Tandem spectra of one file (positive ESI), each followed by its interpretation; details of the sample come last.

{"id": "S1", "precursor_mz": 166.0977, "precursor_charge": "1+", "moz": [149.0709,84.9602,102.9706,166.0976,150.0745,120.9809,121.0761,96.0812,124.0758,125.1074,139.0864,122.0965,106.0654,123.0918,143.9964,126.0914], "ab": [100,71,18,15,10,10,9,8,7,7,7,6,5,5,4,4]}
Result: Likely formula C8H11N3O ([M+H]+, ion C8H12N3O+). Confidence 0.97. tR 0.3 min.
Assigned peaks: 166.0976 C8H12N3O+ (precursor); 149.0709 C8H9N2O+ loss of NH3; 139.0864 C7H11N2O+ loss of HCN; 126.0914 C7H12NO+ loss of CN2; 124.0758 C7H10NO+ loss of CH2N2; 123.0918 C7H11N2+ loss of HNCO; 121.0761 C7H9N2+ loss of CH3NO; 106.0654 C7H8N+ loss of CH4N2O; 96.0812 C6H10N+ loss of C2H2N2O
Candidates for C8H11N3O [M+H]+, with the chance of each: (3-amino-4-methylphenyl)urea, Cc1ccc(NC(N)=O)cc1N: 0.17; (5-amino-2-methylphenyl)urea, Cc1ccc(N)cc1NC(N)=O: 0.03; none of these: 0.80

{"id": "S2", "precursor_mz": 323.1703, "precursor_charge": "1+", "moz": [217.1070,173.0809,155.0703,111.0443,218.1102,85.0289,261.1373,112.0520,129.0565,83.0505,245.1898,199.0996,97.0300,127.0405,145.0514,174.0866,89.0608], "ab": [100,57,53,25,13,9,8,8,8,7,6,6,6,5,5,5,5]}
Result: Ion formula C14H27O8+; adduct and structure open. Likely class: Fatty Acyls. Confidence 0.98. tR 0.4 min.
Assigned peaks: 217.1070 C10H17O5+; 145.0514 C6H9O4+; 129.0565 C6H9O3+; 127.0405 C6H7O3+; 111.0443 C6H7O2+; 97.0300 C5H5O2+; 89.0608 C4H9O2+; 85.0289 C4H5O2+; 83.0505 C5H7O+

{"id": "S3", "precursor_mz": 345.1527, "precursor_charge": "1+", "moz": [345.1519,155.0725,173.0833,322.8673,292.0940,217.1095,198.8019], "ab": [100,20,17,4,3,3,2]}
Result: Ion formula C14H26NaO8+; adduct and structure open. Likely class: Fatty Acyls. This ion alone may not settle the call. Confidence 0.97. tR 0.5 min.
Assigned peaks: 345.1519 C14H26NaO8+ (precursor); 217.1095 C10H17O5+

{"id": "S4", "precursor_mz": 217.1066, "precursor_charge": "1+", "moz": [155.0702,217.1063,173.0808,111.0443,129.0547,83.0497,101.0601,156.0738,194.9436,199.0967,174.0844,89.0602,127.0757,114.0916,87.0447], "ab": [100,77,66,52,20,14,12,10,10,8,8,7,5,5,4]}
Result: Ion formula C10H17O5+; adduct and structure open. Confidence 0.99. tR 0.7 min.
Assigned peaks: 217.1063 C10H17O5+ (precursor); 199.0967 C10H15O4+ loss of H2O; 129.0547 C6H9O3+ loss of C4H8O2; 127.0757 C7H11O2+ loss of C3H6O3; 111.0443 C6H7O2+; 101.0601 C5H9O2+; 89.0602 C4H9O2+; 87.0447 C4H7O2+; 83.0497 C5H7O+

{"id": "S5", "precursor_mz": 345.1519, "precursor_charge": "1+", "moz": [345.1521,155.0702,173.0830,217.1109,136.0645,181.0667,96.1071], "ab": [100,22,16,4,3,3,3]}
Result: Ion formula C14H26NaO8+; adduct and structure open. Likely class: Fatty Acyls. This ion alone may not settle the call. Confidence 0.96. tR 0.4 min.
Assigned peaks: 345.1521 C14H26NaO8+ (precursor); 181.0667 C13H9O+

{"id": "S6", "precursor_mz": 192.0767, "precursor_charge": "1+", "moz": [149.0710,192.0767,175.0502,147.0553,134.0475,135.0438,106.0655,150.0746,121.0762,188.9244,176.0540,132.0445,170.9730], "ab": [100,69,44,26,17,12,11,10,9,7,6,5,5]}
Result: Ion formula C9H10N3O2+; adduct and structure open. Confidence 1.00. tR 0.7 min.
Assigned peaks: 192.0767 C9H10N3O2+ (precursor); 175.0502 C9H7N2O2+ loss of NH3; 149.0710 C8H9N2O+ loss of HNCO; 147.0553 C8H7N2O+ loss of CH3NO; 135.0438 C8H7O2+ loss of CH3N3; 132.0445 C8H6NO+ loss of CH4N2O; 121.0762 C7H9N2+ loss of C2HNO2; 106.0655 C7H8N+ loss of C2H2N2O2

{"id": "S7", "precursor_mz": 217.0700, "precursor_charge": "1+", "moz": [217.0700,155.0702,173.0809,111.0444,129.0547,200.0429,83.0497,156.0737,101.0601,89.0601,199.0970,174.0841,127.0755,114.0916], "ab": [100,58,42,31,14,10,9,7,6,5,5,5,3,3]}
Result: Ion formula C8H10N4NaO2+; adduct and structure open. This ion alone may not settle the call. Confidence 0.96. tR 0.5 min.
Assigned peaks: 217.0700 C8H10N4NaO2+ (precursor); 200.0429 C8H7N3NaO2+ loss of NH3; 111.0444 C6H7O2+; 101.0601 C5H9O2+; 83.0497 C5H7O+

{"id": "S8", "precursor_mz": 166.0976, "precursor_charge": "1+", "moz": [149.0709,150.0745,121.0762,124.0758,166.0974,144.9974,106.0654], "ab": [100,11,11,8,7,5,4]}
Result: Likely formula C8H11N3O ([M+H]+, ion C8H12N3O+). Confidence 0.82. tR 0.4 min.
Assigned peaks: 166.0974 C8H12N3O+ (precursor); 149.0709 C8H9N2O+ loss of NH3; 124.0758 C7H10NO+ loss of CH2N2; 121.0762 C7H9N2+ loss of CH3NO; 106.0654 C7H8N+ loss of CH4N2O
Candidates for C8H11N3O [M+H]+, with the chance of each: (3-amino-4-methylphenyl)urea, Cc1ccc(NC(N)=O)cc1N: 0.25; (5-amino-2-methylphenyl)urea, Cc1ccc(N)cc1NC(N)=O: 0.11; (3-amino-2-methylphenyl)urea, Cc1c(N)cccc1NC(N)=O: 0.03; none of these: 0.61

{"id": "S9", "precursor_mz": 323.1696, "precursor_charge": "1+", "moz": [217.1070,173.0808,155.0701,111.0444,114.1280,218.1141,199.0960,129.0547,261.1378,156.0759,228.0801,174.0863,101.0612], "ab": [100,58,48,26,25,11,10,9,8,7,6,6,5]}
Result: Ion formula C14H27O8+; adduct and structure open. Likely class: Fatty Acyls. Confidence 0.98. tR 0.6 min.
Assigned peaks: 217.1070 C10H17O5+; 129.0547 C6H9O3+; 111.0444 C6H7O2+; 101.0612 C5H9O2+

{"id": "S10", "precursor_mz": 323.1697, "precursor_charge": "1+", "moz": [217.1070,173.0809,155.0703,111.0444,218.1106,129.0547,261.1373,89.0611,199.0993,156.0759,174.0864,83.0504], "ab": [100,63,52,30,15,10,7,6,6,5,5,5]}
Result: Ion formula C14H27O8+; adduct and structure open. Likely class: Fatty Acyls. Confidence 0.98. tR 0.2 min.
Assigned peaks: 217.1070 C10H17O5+; 129.0547 C6H9O3+; 111.0444 C6H7O2+; 89.0611 C4H9O2+; 83.0504 C5H7O+

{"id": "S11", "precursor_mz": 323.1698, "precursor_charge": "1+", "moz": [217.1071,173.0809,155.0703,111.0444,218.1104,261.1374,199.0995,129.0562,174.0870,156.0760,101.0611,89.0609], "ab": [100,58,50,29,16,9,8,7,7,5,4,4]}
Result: Ion formula C14H27O8+; adduct and structure open. Likely class: Fatty Acyls. Confidence 0.98. tR 0.2 min.
Assigned peaks: 217.1071 C10H17O5+; 129.0562 C6H9O3+; 111.0444 C6H7O2+; 101.0611 C5H9O2+; 89.0609 C4H9O2+

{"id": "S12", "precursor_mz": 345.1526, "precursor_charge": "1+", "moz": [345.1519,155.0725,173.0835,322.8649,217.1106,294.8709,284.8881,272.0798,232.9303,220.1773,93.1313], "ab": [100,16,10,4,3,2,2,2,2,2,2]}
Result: Ion formula C14H26NaO8+; adduct and structure open. Likely class: Fatty Acyls. This ion alone may not settle the call. Confidence 0.97. tR 0.3 min.

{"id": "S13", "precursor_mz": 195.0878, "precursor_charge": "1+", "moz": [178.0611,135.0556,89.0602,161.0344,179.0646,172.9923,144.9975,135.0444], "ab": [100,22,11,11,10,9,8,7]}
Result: Ion formula C8H11N4O2+; adduct and structure open. Confidence 1.00. tR 0.6 min.
Assigned peaks: 178.0611 C8H8N3O2+ loss of NH3; 135.0556 C7H7N2O+ loss of CH4N2O
Candidates for C8H10N4O2 [M+H]+, with the chance of each: [3-(carbamoylamino)phenyl]urea, NC(=O)Nc1cccc(NC(N)=O)c1: 0.38; 3-(2-carbamoylhydrazinyl)benzamide, NC(=O)NNc1cccc(C(N)=O)c1: 0.04; none of these: 0.58

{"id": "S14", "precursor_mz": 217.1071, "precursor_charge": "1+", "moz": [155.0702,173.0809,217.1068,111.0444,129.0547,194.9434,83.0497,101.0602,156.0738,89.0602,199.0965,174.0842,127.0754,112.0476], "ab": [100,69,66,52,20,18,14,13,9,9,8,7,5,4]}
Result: Ion formula C10H17O5+; adduct and structure open. May be an in-source fragment. Confidence 0.99. tR 0.2 min.
Assigned peaks: 217.1068 C10H17O5+ (precursor); 199.0965 C10H15O4+ loss of H2O; 129.0547 C6H9O3+ loss of C4H8O2; 127.0754 C7H11O2+ loss of C3H6O3; 111.0444 C6H7O2+; 101.0602 C5H9O2+; 89.0602 C4H9O2+; 83.0497 C5H7O+

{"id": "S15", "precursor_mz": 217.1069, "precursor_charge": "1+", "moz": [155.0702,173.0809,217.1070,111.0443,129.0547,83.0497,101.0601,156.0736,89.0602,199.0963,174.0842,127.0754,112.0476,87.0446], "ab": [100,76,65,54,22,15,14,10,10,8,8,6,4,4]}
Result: Ion formula C10H17O5+; adduct and structure open. May be an in-source fragment. Confidence 0.99. tR 0.0 min.
Assigned peaks: 217.1070 C10H17O5+ (precursor); 199.0963 C10H15O4+ loss of H2O; 129.0547 C6H9O3+ loss of C4H8O2; 127.0754 C7H11O2+ loss of C3H6O3; 111.0443 C6H7O2+; 101.0601 C5H9O2+; 89.0602 C4H9O2+; 87.0446 C4H7O2+; 83.0497 C5H7O+

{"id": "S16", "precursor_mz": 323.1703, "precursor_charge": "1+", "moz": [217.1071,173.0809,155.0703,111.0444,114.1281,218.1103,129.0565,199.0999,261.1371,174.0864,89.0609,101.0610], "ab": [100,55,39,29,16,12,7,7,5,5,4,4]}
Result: Ion formula C14H27O8+; adduct and structure open. Likely class: Fatty Acyls. Confidence 0.98. tR 0.5 min.
Assigned peaks: 261.1371 C12H21O6+ loss of C2H6O2; 217.1071 C10H17O5+; 129.0565 C6H9O3+; 111.0444 C6H7O2+; 101.0610 C5H9O2+; 89.0609 C4H9O2+

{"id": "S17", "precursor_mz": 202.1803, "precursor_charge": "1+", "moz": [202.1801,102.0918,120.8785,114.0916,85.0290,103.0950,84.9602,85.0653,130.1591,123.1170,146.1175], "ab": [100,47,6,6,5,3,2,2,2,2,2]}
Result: Formula C11H23NO2, ion [M+H]+. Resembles 4-Hydroxy-1-(2-hydroxyethyl)-2,2,6,6-tetramethylpiperidine (CC1(C)CC(O)CC(C)(C)N1CCO) but not peak for peak; possibly an isomer. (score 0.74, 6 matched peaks). tR 0.3 min.
Assigned peaks: 202.1801 C11H24NO2+ (precursor); 146.1175 C7H16NO2+ loss of C4H8; 123.1170 C9H15+ loss of C2H9NO2; 102.0918 C5H12NO+; 85.0653 C5H9O+

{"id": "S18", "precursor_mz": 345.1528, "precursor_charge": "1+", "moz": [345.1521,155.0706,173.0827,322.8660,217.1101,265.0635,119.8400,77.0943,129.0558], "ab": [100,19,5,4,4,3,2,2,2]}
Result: Likely formula C14H26O8 ([M+Na]+, ion C14H26NaO8+). Likely class: Fatty Acyls. This ion alone may not settle the call. Confidence 0.92. tR 0.6 min.
Assigned peaks: 345.1521 C14H26NaO8+ (precursor); 217.1101 C10H17O5+; 129.0558 C6H9O3+

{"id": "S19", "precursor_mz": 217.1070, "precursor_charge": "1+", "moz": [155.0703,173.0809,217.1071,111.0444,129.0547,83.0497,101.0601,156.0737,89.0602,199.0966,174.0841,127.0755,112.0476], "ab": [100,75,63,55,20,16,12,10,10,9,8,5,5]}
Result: Ion formula C10H17O5+; adduct and structure open. May be an in-source fragment. Confidence 0.99. tR 0.2 min.
Assigned peaks: 217.1071 C10H17O5+ (precursor); 199.0966 C10H15O4+ loss of H2O; 129.0547 C6H9O3+ loss of C4H8O2; 127.0755 C7H11O2+ loss of C3H6O3; 111.0444 C6H7O2+; 101.0601 C5H9O2+; 89.0602 C4H9O2+; 83.0497 C5H7O+

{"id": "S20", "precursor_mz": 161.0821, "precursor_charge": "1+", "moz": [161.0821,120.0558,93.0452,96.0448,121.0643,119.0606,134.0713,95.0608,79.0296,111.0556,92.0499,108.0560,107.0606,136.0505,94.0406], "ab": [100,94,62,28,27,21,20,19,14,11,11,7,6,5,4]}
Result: Ion formula C8H9N4+; adduct and structure open. Confidence 1.00. tR 0.1 min.
Assigned peaks: 161.0821 C8H9N4+ (precursor); 134.0713 C7H8N3+ loss of HCN; 120.0558 C6H6N3+ loss of C2H3N; 119.0606 C7H7N2+ loss of CH2N2; 108.0560 C5H6N3+ loss of C3H3N; 107.0606 C6H7N2+ loss of C2H2N2; 95.0608 C5H7N2+ loss of C3H2N2; 94.0406 C4H4N3+ loss of C4H5N; 93.0452 C5H5N2+ loss of C3H4N2; 92.0499 C6H6N+ loss of C2H3N3; 79.0296 C4H3N2+ loss of C4H6N2

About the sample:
Source: Homo sapiens
Instrument: Q Exactive
Study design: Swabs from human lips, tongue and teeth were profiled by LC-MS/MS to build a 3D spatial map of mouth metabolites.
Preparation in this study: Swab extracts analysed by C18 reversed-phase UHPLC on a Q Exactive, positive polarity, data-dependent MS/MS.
Material: mouth swab
Method: C18 RP-UHPLC, Q Exactive, positive mode
Study: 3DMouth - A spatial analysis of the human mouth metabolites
Keywords: Human, Swab, Mouth, Teeth
